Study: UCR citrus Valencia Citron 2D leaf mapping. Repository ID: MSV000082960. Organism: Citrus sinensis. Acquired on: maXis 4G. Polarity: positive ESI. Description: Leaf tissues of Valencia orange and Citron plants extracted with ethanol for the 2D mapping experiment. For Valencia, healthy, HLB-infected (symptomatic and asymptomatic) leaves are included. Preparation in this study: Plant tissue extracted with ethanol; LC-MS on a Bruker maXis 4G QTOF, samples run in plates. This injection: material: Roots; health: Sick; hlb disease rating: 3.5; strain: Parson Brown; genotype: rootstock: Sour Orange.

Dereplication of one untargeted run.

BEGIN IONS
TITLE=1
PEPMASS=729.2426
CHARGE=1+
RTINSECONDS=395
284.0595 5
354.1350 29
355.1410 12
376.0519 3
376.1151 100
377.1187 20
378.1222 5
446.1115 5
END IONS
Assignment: Ion formula C40H38N2NaO10+; adduct and structure open. Confidence 0.92.

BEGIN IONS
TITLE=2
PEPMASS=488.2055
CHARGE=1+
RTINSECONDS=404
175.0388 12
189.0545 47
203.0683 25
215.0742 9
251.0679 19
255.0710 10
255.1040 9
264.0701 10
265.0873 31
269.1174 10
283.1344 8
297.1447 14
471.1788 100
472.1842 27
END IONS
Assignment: Ion C29H30NO6+, likely [M+NH4]+ of C29H26O6; structure open. Confidence 0.95.
Peak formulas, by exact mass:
- 471.1788: C29H27O6+
- 283.1344: C18H19O3+
- 269.1174: C17H17O3+
- 265.0873: C17H13O3+
- 251.0679: C16H11O3+
- 203.0683: C12H11O3+
- 189.0545: C11H9O3+
- 175.0388: C10H7O3+

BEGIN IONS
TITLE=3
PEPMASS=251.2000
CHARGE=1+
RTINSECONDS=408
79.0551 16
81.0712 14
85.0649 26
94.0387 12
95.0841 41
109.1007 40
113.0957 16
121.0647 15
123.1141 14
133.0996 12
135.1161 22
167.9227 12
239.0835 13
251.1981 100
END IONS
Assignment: Ion formula C16H27O2+; adduct and structure open. Confidence 0.92.
Peak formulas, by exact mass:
- 251.1981: precursor
- 135.1161: C10H15+
- 133.0996: C10H13+
- 121.0647: C8H9O+
- 113.0957: C7H13O+
- 109.1007: C8H13+
- 95.0841: C7H11+
- 85.0649: C5H9O+
- 81.0712: C6H9+
- 79.0551: C6H7+

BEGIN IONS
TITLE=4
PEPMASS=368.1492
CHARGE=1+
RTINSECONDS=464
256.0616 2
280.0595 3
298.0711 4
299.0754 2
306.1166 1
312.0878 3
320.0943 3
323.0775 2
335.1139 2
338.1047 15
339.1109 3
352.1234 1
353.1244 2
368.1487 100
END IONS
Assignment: Ion C21H22NO5+, likely [M+H]+ of C21H21NO5; structure open. Class: Quinolines and derivatives. Confidence 0.94.
Peak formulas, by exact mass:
- 368.1487: precursor
- 338.1047: C19H16NO5+
- 320.0943: C19H14NO4+
- 312.0878: C17H14NO5+
- 298.0711: C16H12NO5+
- 280.0595: C16H10NO4+
- 256.0616: C14H10NO4+

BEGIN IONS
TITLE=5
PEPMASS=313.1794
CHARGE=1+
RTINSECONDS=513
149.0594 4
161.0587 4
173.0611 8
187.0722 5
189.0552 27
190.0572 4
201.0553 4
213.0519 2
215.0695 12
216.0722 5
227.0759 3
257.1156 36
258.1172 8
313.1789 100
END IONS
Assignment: Ion C20H25O3+, likely [M+H]+ of C20H24O3; structure open. Confidence 0.93.
Peak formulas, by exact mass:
- 313.1789: precursor
- 257.1156: C16H17O3+
- 215.0695: C13H11O3+
- 201.0553: C12H9O3+
- 189.0552: C11H9O3+
- 173.0611: C11H9O2+
- 161.0587: C10H9O2+
- 149.0594: C9H9O2+

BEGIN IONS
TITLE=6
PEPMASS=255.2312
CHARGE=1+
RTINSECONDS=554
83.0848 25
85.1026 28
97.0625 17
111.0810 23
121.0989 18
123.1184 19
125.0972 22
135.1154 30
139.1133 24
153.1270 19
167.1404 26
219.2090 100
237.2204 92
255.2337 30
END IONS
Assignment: Ion formula C16H31O2+; adduct and structure open. Confidence 1.00.
Peak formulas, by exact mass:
- 255.2337: precursor
- 237.2204: C16H29O+
- 219.2090: C16H27+
- 153.1270: C10H17O+
- 135.1154: C10H15+
- 125.0972: C8H13O+
- 111.0810: C7H11O+
- 83.0848: C6H11+

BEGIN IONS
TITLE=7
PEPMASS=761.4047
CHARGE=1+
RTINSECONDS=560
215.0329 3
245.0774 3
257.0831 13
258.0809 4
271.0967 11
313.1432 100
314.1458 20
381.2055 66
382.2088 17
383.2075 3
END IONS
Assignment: Ion formula C48H57O8+; adduct and structure open. Confidence 0.98.
Peak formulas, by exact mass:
- 381.2055: C24H29O4+
- 313.1432: C19H21O4+
- 271.0967: C16H15O4+
